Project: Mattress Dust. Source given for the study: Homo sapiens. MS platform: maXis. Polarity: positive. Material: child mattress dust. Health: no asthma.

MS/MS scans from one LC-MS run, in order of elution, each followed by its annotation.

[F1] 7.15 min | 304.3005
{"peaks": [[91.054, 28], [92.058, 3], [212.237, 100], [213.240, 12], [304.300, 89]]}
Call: Benzododecinium, CCCCCCCCCCCC[N+](C)(C)Cc1ccccc1 or a close isomer (C21H38N, [M]+). Likely class: Benzene and substituted derivatives. Confidence 0.97.
Peak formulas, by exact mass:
  m/z 304.300 C21H38N+ (precursor)
  m/z 212.237 C14H30N+ (loss of C7H8)
  m/z 91.054 C7H7+
Structure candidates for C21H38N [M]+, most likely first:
  0.97 Benzododecinium, CCCCCCCCCCCC[N+](C)(C)Cc1ccccc1
  0.03 not listed

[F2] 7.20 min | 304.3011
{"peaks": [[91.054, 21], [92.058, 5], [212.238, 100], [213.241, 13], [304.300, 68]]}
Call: Benzododecinium, CCCCCCCCCCCC[N+](C)(C)Cc1ccccc1 or a close isomer (C21H38N, [M]+). Likely class: Benzene and substituted derivatives. Confidence 0.97.
Peak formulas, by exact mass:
  m/z 304.300 C21H38N+ (precursor)
  m/z 212.238 C14H30N+ (loss of C7H8)
  m/z 91.054 C7H7+
Structure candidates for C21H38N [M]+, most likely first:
  0.97 Benzododecinium, CCCCCCCCCCCC[N+](C)(C)Cc1ccccc1
  0.03 not listed

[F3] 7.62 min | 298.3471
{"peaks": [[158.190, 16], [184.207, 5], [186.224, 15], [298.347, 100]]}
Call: The ion is C20H44N+. Likely class: Organonitrogen compounds. Confidence 1.00.
Peak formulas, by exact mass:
  m/z 298.347 C20H44N+ (precursor)
  m/z 184.207 C12H26N+ (loss of C8H18)
  m/z 158.190 C10H24N+ (loss of C10H20)

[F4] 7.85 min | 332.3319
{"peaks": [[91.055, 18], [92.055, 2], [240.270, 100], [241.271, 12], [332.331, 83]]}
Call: Benzyl-dimethyl-tetradecylammonium, CCCCCCCCCCCCCC[N+](C)(C)Cc1ccccc1 or a close isomer (C23H42N, [M]+). Likely class: Benzene and substituted derivatives. Confidence 0.97.
Peak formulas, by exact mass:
  m/z 332.331 C23H42N+ (precursor)
  m/z 240.270 C16H34N+ (loss of C7H8)
  m/z 91.055 C7H7+
Structure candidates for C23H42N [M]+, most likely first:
  0.97 Benzyl-dimethyl-tetradecylammonium, CCCCCCCCCCCCCC[N+](C)(C)Cc1ccccc1
  0.03 not listed

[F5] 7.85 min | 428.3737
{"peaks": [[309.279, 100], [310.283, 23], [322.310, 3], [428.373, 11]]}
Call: The ion is C25H50NO4+. Confidence 0.98.
Peak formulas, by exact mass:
  m/z 428.373 C25H50NO4+ (precursor)
  m/z 309.279 C20H37O2+ (loss of C5H13NO2)

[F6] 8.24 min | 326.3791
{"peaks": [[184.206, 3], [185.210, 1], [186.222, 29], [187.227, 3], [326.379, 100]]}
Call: Didecyl-dimethylammonium, CCCCCCCCCC[N+](C)(C)CCCCCCCCCC or a close isomer (C22H48N, [M]+). Likely class: Organonitrogen compounds. Confidence 0.96.
Peak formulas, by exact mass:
  m/z 326.379 C22H48N+ (precursor)
  m/z 186.222 C12H28N+ (loss of C10H20)
  m/z 184.206 C12H26N+ (loss of C10H22)
Structure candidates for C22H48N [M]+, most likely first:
  0.96 Didecyl-dimethylammonium, CCCCCCCCCC[N+](C)(C)CCCCCCCCCC
  0.04 not listed

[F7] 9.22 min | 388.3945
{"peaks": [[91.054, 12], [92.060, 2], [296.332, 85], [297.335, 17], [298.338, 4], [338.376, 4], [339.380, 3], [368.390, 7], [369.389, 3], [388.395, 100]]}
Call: N-Benzyldimethylstearyl ammonium, CCCCCCCCCCCCCCCCCC[N+](C)(C)Cc1ccccc1 or a close isomer (C27H50N, [M]+). Likely class: Benzene and substituted derivatives. Confidence 0.99.
Peak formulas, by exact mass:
  m/z 388.395 C27H50N+ (precursor)
  m/z 338.376 C23H48N+ (loss of C4H2)
  m/z 296.332 C20H42N+ (loss of C7H8)
  m/z 91.054 C7H7+
Structure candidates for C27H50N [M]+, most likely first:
  0.99 N-Benzyldimethylstearyl ammonium, CCCCCCCCCCCCCCCCCC[N+](C)(C)Cc1ccccc1
  0.01 not listed

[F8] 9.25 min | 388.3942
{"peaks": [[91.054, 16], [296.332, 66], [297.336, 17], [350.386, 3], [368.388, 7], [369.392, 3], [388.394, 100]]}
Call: N-Benzyldimethylstearyl ammonium, CCCCCCCCCCCCCCCCCC[N+](C)(C)Cc1ccccc1 or a close isomer (C27H50N, [M]+). Likely class: Benzene and substituted derivatives. Confidence 0.93.
Peak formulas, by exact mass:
  m/z 388.394 C27H50N+ (precursor)
  m/z 296.332 C20H42N+ (loss of C7H8)
  m/z 91.054 C7H7+
Structure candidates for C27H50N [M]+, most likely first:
  0.93 N-Benzyldimethylstearyl ammonium, CCCCCCCCCCCCCCCCCC[N+](C)(C)Cc1ccccc1
  0.07 not listed

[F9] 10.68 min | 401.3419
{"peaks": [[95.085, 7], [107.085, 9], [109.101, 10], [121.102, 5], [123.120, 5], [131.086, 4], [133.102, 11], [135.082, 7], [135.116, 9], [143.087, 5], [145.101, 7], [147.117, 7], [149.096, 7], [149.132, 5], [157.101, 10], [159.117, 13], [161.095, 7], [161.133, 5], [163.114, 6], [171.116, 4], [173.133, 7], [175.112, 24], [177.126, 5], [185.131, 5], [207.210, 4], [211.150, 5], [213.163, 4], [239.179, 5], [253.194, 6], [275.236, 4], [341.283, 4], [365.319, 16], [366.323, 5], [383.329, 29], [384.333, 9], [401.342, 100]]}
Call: Formula C27H44O2, ion [M+H]+. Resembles 7-Oxocholesterol (CC(C)CCCC(C)C1CCC2C3C(=O)C=C4CC(O)CCC4(C)C3CCC12C) but not peak for peak; possibly an isomer.
Peak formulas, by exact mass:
  m/z 401.342 C27H45O2+ (precursor)
  m/z 383.329 C27H43O+ (loss of H2O)
  m/z 365.319 C27H41+ (loss of 2 H2O)
  m/z 341.283 C24H37O+ (loss of C3H8O)
  m/z 275.236 C19H31O+ (loss of C8H14O)
  m/z 213.163 C16H21+ (loss of C11H24O2)
  m/z 211.150 C16H19+ (loss of C11H26O2)
  m/z 185.131 C14H17+
  m/z 177.126 C12H17O+
  m/z 175.112 C12H15O+
  m/z 173.133 C13H17+
  m/z 171.116 C13H15+
  m/z 161.095 C11H13O+
  m/z 159.117 C12H15+
  m/z 157.101 C12H13+
  m/z 149.132 C11H17+
  m/z 149.096 C10H13O+
  m/z 147.117 C11H15+
  m/z 145.101 C11H13+
  m/z 135.116 C10H15+
  m/z 131.086 C10H11+
  m/z 121.102 C9H13+
  m/z 109.101 C8H13+
  m/z 107.085 C8H11+
  m/z 95.085 C7H11+

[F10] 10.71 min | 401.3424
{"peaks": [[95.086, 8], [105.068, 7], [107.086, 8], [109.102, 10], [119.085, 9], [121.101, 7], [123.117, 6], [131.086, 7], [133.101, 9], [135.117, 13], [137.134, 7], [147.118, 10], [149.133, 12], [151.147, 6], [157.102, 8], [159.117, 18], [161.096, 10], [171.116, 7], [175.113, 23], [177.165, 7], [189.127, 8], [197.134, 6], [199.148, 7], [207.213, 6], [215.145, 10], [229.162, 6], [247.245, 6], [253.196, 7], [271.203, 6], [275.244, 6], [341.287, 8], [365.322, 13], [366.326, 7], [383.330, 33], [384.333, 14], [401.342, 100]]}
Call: C27H45O2+; most likely C27H44O2 as [M+H]+. No structure assigned. Likely class: Steroids and steroid derivatives. Confidence 0.86.
Peak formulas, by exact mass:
  m/z 401.342 C27H45O2+ (precursor)
  m/z 383.330 C27H43O+ (loss of H2O)
  m/z 365.322 C27H41+ (loss of 2 H2O)
  m/z 341.287 C24H37O+ (loss of C3H8O)
  m/z 271.203 C19H27O+ (loss of C8H18O)
  m/z 247.245 C18H31+ (loss of C9H14O2)
  m/z 215.145 C15H19O+ (loss of C12H26O)
  m/z 199.148 C15H19+
  m/z 197.134 C15H17+
  m/z 189.127 C13H17O+
  m/z 177.165 C13H21+
  m/z 175.113 C12H15O+
  m/z 171.116 C13H15+
  m/z 161.096 C11H13O+
  m/z 159.117 C12H15+
  m/z 157.102 C12H13+
  m/z 151.147 C11H19+
  m/z 149.133 C11H17+
  m/z 147.118 C11H15+
  m/z 137.134 C10H17+
  m/z 135.117 C10H15+
  m/z 131.086 C10H11+
  m/z 123.117 C9H15+
  m/z 121.101 C9H13+
  m/z 119.085 C9H11+
  m/z 109.102 C8H13+
  m/z 107.086 C8H11+
  m/z 95.086 C7H11+
Structure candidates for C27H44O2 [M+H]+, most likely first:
  0.30 7-Oxocholesterol, CC(C)CCCC(C)C1CCC2C3C(=O)C=C4CC(O)CCC4(C)C3CCC12C
  0.10 Cholesta-5,7-diene-1,3-diol, CC(C)CCCC(C)C1CCC2C3=CC=C4CC(O)CC(O)C4(C)C3CCC21C
  0.06 CC(C)CCCC(C)C1CCC2C3CC(=O)C4C(=O)CCCC4(C)C3CCC12C
  0.03 CC(C)CCCC(C)C1CCC2C3CC4OC45CC(=O)CCC5(C)C3CCC12C (in silico)
  0.51 not listed

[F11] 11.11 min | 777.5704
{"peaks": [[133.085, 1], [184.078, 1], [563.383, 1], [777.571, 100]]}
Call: C40H82NaO12+; most likely C40H82O12 as [M+Na]+. No structure assigned. Likely class: Organooxygen compounds. Another ion of the same compound would help confirm this. Confidence 0.91.
Peak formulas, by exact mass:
  m/z 777.571 C40H82NaO12+ (precursor)
  m/z 563.383 C27H56NaO10+

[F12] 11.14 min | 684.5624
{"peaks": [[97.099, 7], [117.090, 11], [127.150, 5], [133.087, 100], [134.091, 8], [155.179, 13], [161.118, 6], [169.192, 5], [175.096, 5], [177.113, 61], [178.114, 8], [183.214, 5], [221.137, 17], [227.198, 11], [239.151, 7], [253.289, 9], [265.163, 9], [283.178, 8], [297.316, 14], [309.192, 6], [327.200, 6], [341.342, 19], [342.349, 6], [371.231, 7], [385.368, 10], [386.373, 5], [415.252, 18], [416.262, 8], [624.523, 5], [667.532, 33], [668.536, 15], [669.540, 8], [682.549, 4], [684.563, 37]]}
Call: C36H78NO10+; most likely C36H74O10 as [M+NH4]+. No structure assigned. Likely class: Organooxygen compounds. Confidence 0.99.
Peak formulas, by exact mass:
  m/z 684.563 C36H78NO10+ (precursor)
  m/z 667.532 C36H75O10+ (loss of NH3)
  m/z 415.252 C18H39O10+
  m/z 341.342 C22H45O2+
  m/z 327.200 C14H31O8+
  m/z 309.192 C14H29O7+
  m/z 297.316 C20H41O+
  m/z 265.163 C12H25O6+
  m/z 253.289 C18H37+
  m/z 227.198 C14H27O2+
  m/z 175.096 C8H15O4+
  m/z 161.118 C8H17O3+
  m/z 155.179 C11H23+
  m/z 127.150 C9H19+
  m/z 117.090 C6H13O2+
Structure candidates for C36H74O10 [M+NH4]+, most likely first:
  0.50 CCCCCCCCCCCCCCCCCCOCCOCCOCCOCCOCCOCCOCCOCCOCCO
  0.50 not listed

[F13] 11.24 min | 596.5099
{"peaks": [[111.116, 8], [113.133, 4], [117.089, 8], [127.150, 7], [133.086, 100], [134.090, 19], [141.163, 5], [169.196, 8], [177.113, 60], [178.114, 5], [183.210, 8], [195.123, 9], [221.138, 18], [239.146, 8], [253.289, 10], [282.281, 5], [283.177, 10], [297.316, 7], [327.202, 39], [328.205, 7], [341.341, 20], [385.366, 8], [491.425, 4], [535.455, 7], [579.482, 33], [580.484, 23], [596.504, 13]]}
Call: The ion is C32H70NO8+. Likely class: Organooxygen compounds. Confidence 0.99.
Peak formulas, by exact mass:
  m/z 596.504 C32H70NO8+ (precursor)
  m/z 580.484 C31H66NO8+ (loss of CH4)
  m/z 579.482 C32H67O8+ (loss of NH3)
  m/z 535.455 C30H63O7+ (loss of C2H7NO)
  m/z 491.425 C28H59O6+ (loss of C4H11NO2)
  m/z 327.202 C14H31O8+
  m/z 297.316 C20H41O+
  m/z 282.281 C18H36NO+
  m/z 253.289 C18H37+
  m/z 195.123 C8H19O5+
  m/z 183.210 C13H27+
  m/z 169.196 C12H25+
  m/z 141.163 C10H21+
  m/z 127.150 C9H19+
  m/z 117.089 C6H13O2+
  m/z 113.133 C8H17+
  m/z 111.116 C8H15+
